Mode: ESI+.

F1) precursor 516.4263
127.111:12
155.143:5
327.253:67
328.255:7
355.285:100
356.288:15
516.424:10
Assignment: C29H58NO6+; most likely C29H54O6 as [M+NH4]+. No structure assigned. Likely class: Glycerolipids. It comes off at 17.2 min.
Peak assignments: 127.111 C8H15O+ | 155.143 C10H19O+ | 327.253 C19H35O4+ | 355.285 C21H39O4+ | 516.424 precursor

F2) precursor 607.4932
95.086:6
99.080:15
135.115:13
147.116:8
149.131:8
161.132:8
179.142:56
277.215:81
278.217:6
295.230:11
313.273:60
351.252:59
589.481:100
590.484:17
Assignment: Best ion formula, uncertain: C37H67O6+. It comes off at 17.3 min.
Peak assignments: 95.086 C7H11+ | 99.080 C6H11O+ | 147.116 C11H15+ | 161.132 C12H17+ | 179.142 C12H19O+ | 277.215 C18H29O2+ | 313.273 C19H37O3+ | 351.252 C21H35O4+ | 589.481 C37H65O5+

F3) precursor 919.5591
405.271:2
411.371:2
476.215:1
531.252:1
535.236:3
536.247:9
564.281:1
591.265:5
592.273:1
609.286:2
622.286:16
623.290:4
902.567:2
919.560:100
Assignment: Not annotated. It comes off at 17.4 min.

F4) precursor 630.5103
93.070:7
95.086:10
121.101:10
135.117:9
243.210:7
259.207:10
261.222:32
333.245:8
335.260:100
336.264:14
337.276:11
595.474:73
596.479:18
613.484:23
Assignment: Ion formula C39H68NO5+; adduct and structure open. Likely class: Glycerolipids. It comes off at 17.5 min.
Peak assignments: 93.070 C7H9+ | 95.086 C7H11+ | 135.117 C10H15+ | 243.210 C18H27+ | 261.222 C18H29O+ | 335.260 C24H33N+• | 337.276 C24H35N+•

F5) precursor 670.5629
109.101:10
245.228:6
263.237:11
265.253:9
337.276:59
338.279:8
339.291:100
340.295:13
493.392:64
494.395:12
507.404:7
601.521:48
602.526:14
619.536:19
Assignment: Ion formula C39H76NO7+; adduct and structure open. It comes off at 17.5 min.
Peak assignments: 109.101 C8H13+ | 263.237 C18H31O+ | 265.253 C18H33O+ | 337.276 C24H35N+• | 339.291 C24H37N+•

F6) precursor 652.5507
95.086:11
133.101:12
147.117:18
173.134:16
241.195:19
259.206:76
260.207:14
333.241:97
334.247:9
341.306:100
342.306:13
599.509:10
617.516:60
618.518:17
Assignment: Ion formula C39H74NO6+; adduct and structure open. It comes off at 17.6 min.
Peak assignments: 95.086 C7H11+ | 147.117 C11H15+ | 241.195 C18H25+ | 259.206 C18H27O+ | 333.241 C21H33O3+ | 341.306 C24H39N+•

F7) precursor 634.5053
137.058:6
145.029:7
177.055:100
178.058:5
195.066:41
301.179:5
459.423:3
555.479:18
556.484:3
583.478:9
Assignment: C38H68NO6+; most likely C38H64O6 as [M+NH4]+. No structure assigned. Likely class: Cinnamic acids and derivatives. It comes off at 17.7 min.
Candidates for C38H64O6 [M+NH4]+, with the chance of each: COc1cc(C=CC(=O)OCCCCCCCCCCCCCCCCCCCCCCCCCCCC(=O)O)ccc1O (in silico) (11%) | something else (89%)
Peak assignments: 145.029 C9H5O2+ | 177.055 C10H9O3+ | 195.066 C10H11O4+ | 301.179 C19H25O3+

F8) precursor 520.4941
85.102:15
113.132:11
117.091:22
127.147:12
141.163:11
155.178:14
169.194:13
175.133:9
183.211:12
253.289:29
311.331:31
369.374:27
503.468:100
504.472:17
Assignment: C30H66NO5+; most likely C30H62O5 as [M+NH4]+. No structure assigned. It comes off at 17.7 min.
Candidates for C30H62O5 [M+NH4]+, with the chance of each: CCCCCCCCCCCCCCCCCCOCC(C)OCC(C)OCC(C)OCC(C)O (13%) | 2-[2-[2-(2-octadecoxypropoxy)propoxy]propoxy]propan-1-ol, CCCCCCCCCCCCCCCCCCOC(C)COC(C)COC(C)COC(C)CO (4%) | something else (83%)
Peak assignments: 85.102 C6H13+ | 113.132 C8H17+ | 117.091 C6H13O2+ | 141.163 C10H21+ | 155.178 C11H23+ | 169.194 C12H25+ | 175.133 C9H19O3+ | 183.211 C13H27+ | 253.289 C18H37+ | 503.468 C30H63O5+

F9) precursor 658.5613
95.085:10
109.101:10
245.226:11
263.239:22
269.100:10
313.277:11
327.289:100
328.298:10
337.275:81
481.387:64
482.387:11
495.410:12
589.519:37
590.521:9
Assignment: Ion formula C38H76NO7+; adduct and structure open. It comes off at 18.0 min.
Peak assignments: 95.085 C7H11+ | 109.101 C8H13+ | 245.226 C18H29+ | 313.277 C22H35N+• | 327.289 C20H39O3+ | 328.298 C23H38N+ | 337.275 C24H35N+•

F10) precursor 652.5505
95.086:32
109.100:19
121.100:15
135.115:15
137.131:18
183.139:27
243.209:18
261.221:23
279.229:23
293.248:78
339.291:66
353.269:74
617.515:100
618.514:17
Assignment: Ion formula C39H74NO6+; adduct and structure open. It comes off at 18.0 min.
Peak assignments: 95.086 C7H11+ | 109.100 C8H13+ | 137.131 C10H17+ | 243.209 C18H27+ | 261.221 C18H29O+ | 339.291 C24H37N+• | 353.269 C21H37O4+ | 617.515 C39H69O5+

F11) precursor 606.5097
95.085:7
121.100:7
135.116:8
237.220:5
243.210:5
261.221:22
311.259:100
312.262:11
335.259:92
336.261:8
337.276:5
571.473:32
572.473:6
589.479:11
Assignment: Level 3: DG 16:1_18:3 | C37H64O5 | [M+NH4]+. It comes off at 18.1 min.
Peak assignments: 95.085 C7H11+ | 135.116 C10H15+ | 237.220 C16H29O+ | 243.210 C18H27+ | 261.221 C18H29O+ | 311.259 C19H35O3+ | 335.259 C21H35O3+ | 571.473 C37H63O4+ | 589.479 C37H65O5+

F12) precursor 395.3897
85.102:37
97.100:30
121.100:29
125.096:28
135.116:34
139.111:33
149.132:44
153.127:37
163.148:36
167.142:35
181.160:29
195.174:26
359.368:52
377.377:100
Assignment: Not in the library, but it fragments like FA 22:1 offset by +56.0626 = +C4H8. That gives C26H50O2 ([M+H]+). Suggests C4H8 more (longer chain). The formula is firmer than the structure. It comes off at 18.1 min.
Peak assignments: 85.102 C6H13+ | 97.100 C7H13+ | 125.096 C8H13O+ | 135.116 C10H15+ | 139.111 C9H15O+ | 149.132 C11H17+ | 153.127 C10H17O+ | 163.148 C12H19+ | 167.142 C11H19O+ | 195.174 C13H23O+ | 359.368 C26H47+ | 377.377 C26H49O+

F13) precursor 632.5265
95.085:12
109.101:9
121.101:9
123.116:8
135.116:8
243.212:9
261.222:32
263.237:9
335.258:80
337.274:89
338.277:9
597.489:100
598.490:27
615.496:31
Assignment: diacylglycerol; DG 18:2_18:3; C39H66O5; [M+NH4]+. It comes off at 18.1 min.
Peak assignments: 95.085 C7H11+ | 109.101 C8H13+ | 123.116 C9H15+ | 135.116 C10H15+ | 263.237 C18H31O+ | 335.258 C21H35O3+ | 337.274 C21H37O3+ | 597.489 C39H65O4+ | 615.496 C39H67O5+

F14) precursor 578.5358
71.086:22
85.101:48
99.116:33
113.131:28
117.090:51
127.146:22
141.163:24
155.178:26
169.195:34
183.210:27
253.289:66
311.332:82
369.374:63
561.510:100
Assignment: C33H72NO6+; most likely C33H68O6 as [M+NH4]+. No structure assigned. It comes off at 18.2 min.
Candidates for C33H68O6 [M+NH4]+, with the chance of each: CCCCCCCCCCCCCCCCCCOCC(C)OCC(C)OCC(C)OCC(C)OCC(C)O (10%) | something else (90%)
Peak assignments: 71.086 C5H11+ | 85.101 C6H13+ | 99.116 C7H15+ | 117.090 C6H13O2+ | 141.163 C10H21+ | 155.178 C11H23+ | 169.195 C12H25+ | 183.210 C13H27+ | 253.289 C18H37+ | 561.510 C33H69O6+

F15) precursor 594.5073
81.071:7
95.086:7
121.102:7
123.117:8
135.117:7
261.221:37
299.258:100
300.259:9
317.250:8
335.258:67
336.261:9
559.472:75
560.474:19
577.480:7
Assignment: diacylglycerol; DG 15:0_18:3; C36H64O5; [M+NH4]+. Double-bond positions are not determined. It comes off at 18.3 min.
Peak assignments: 95.086 C7H11+ | 123.117 C9H15+ | 135.117 C10H15+ | 261.221 C18H29O+ | 299.258 C18H35O3+ | 335.258 C21H35O3+ | 559.472 C36H63O4+ | 577.480 C36H65O5+

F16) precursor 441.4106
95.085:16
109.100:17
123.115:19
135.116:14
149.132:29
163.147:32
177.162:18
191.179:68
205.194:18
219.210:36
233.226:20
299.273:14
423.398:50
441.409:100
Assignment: Ion formula C31H53O+; adduct and structure open. It comes off at 18.4 min.
Peak assignments: 95.085 C7H11+ | 109.100 C8H13+ | 135.116 C10H15+ | 149.132 C11H17+ | 163.147 C12H19+ | 191.179 C14H23+ | 205.194 C15H25+ | 219.210 C16H27+ | 233.226 C17H29+ | 299.273 C22H35+ | 423.398 C31H51+ | 441.409 precursor

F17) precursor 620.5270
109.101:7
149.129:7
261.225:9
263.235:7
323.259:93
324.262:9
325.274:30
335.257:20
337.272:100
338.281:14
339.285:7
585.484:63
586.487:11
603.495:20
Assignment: Ion formula C38H70NO5+; adduct and structure open. Likely class: Glycerolipids. It comes off at 18.5 min.
Peak assignments: 109.101 C8H13+ | 323.259 C23H33N+• | 325.274 C20H37O3+ | 335.257 C21H35O3+ | 337.272 C21H37O3+ | 585.484 C38H65O4+ | 603.495 C38H67O5+

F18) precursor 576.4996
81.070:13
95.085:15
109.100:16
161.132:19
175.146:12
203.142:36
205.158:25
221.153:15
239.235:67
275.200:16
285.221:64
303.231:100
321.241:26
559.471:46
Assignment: Best ion formula, uncertain: C36H66NO4+. It comes off at 18.6 min.
Peak assignments: 81.070 C6H9+ | 95.085 C7H11+ | 109.100 C8H13+ | 161.132 C12H17+ | 203.142 C14H19O+ | 205.158 C14H21O+ | 221.153 C14H21O2+ | 239.235 C16H31O+ | 275.200 C18H27O2+ | 285.221 C20H29O+ | 303.231 C20H31O2+ | 321.241 C20H33O3+ | 559.471 C36H63O4+

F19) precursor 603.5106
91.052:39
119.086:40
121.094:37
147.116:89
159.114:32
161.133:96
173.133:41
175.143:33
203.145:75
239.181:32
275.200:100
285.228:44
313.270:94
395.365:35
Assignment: Ion formula C37H67N2O4+; adduct and structure open. Another ion of the same compound would help confirm this. It comes off at 18.7 min.
Peak assignments: 119.086 C9H11+ | 147.116 C11H15+ | 161.133 C12H17+ | 173.133 C13H17+ | 175.143 C8H19N2O2+ | 275.200 C18H27O2+ | 395.365 C29H47+

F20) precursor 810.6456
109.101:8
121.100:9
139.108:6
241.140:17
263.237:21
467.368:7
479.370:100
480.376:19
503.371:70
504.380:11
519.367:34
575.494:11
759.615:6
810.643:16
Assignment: No confident match or formula. It comes off at 18.8 min.

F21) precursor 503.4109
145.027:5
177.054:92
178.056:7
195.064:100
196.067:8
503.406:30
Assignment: Ion formula C32H55O4+; adduct and structure open. It comes off at 18.8 min.
Peak assignments: 177.054 C10H9O3+ | 195.064 C10H11O4+ | 503.406 precursor

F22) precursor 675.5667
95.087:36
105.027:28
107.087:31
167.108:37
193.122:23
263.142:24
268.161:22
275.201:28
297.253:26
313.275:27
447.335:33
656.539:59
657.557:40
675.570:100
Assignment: No confident match or formula. It comes off at 18.9 min.

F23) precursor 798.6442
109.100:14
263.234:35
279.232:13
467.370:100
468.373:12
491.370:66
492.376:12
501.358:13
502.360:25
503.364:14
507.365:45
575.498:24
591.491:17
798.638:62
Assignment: Unknown. It comes off at 19.0 min.

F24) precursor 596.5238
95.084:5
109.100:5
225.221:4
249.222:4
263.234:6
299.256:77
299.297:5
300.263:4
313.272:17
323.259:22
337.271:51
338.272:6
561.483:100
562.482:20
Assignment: Level 4: C36H70NO5+. It comes off at 19.1 min.
Peak assignments: 109.100 C8H13+ | 225.221 C15H29O+ | 299.256 C18H35O3+ | 313.272 C19H37O3+ | 323.259 C23H33N+• | 562.482 C35H64NO4+

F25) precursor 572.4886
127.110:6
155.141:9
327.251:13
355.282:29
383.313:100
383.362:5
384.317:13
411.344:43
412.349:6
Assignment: triacylglycerol; TG 30:0; C33H62O6; [M+NH4]+. Only the total of carbons and double bonds is known. It comes off at 19.1 min.
Peak assignments: 327.251 C19H35O4+ | 355.282 C21H39O4+ | 383.313 C23H43O4+ | 411.344 C25H47O4+

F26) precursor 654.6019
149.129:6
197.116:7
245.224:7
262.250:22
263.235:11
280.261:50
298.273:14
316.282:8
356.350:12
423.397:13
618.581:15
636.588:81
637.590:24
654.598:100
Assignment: C40H80NO5+; most likely C40H79NO5 as [M+H]+. No structure assigned. It comes off at 19.3 min.
Peak assignments: 197.116 C11H17O3+ | 263.235 C18H31O+ | 280.261 C18H34NO+ | 298.273 C18H36NO2+ | 356.350 C22H46NO2+ | 618.581 C40H76NO3+ | 636.588 C40H78NO4+ | 654.598 precursor

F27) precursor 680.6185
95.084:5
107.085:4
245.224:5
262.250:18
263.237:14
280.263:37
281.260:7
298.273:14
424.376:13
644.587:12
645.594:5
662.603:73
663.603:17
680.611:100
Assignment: No confident match or formula. It comes off at 19.4 min.

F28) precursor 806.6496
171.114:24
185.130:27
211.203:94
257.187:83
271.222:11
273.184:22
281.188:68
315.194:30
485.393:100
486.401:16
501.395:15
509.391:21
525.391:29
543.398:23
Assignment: No confident match or formula. It comes off at 19.5 min.

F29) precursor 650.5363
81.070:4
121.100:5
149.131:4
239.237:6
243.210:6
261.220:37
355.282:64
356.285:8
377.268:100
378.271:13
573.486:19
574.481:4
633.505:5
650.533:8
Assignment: C39H72NO6+; most likely C39H68O6 as [M+NH4]+. No structure assigned. It comes off at 19.8 min.
Peak assignments: 81.070 C6H9+ | 149.131 C11H17+ | 239.237 C16H31O+ | 243.210 C18H27+ | 261.220 C18H29O+ | 355.282 C21H39O4+ | 377.268 C23H37O4+ | 573.486 C37H65O4+ | 574.481 C36H64NO4+ | 633.505 C39H69O6+ | 650.533 precursor

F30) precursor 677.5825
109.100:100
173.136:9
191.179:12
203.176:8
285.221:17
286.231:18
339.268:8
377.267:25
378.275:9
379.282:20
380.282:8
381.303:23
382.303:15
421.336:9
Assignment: Not annotated. It comes off at 19.9 min.

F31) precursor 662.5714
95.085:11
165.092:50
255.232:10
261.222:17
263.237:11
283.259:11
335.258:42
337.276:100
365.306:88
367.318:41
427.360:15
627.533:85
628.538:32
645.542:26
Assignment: Ion formula C41H76NO5+; adduct and structure open. It comes off at 19.9 min.
Peak assignments: 95.085 C7H11+ | 165.092 C10H13O2+ | 255.232 C16H31O2+ | 261.222 C18H29O+ | 263.237 C18H31O+ | 335.258 C21H35O3+ | 337.276 C24H35N+• | 627.533 C41H71O4+ | 645.542 C41H73O5+

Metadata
Source: Euphorbia segetalis
MS platform: Maxis II q-TOF
Preparation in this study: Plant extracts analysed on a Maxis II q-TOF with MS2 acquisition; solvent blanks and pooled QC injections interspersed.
Title: Various plant parts
Tags: Euphorbia, LC-MS
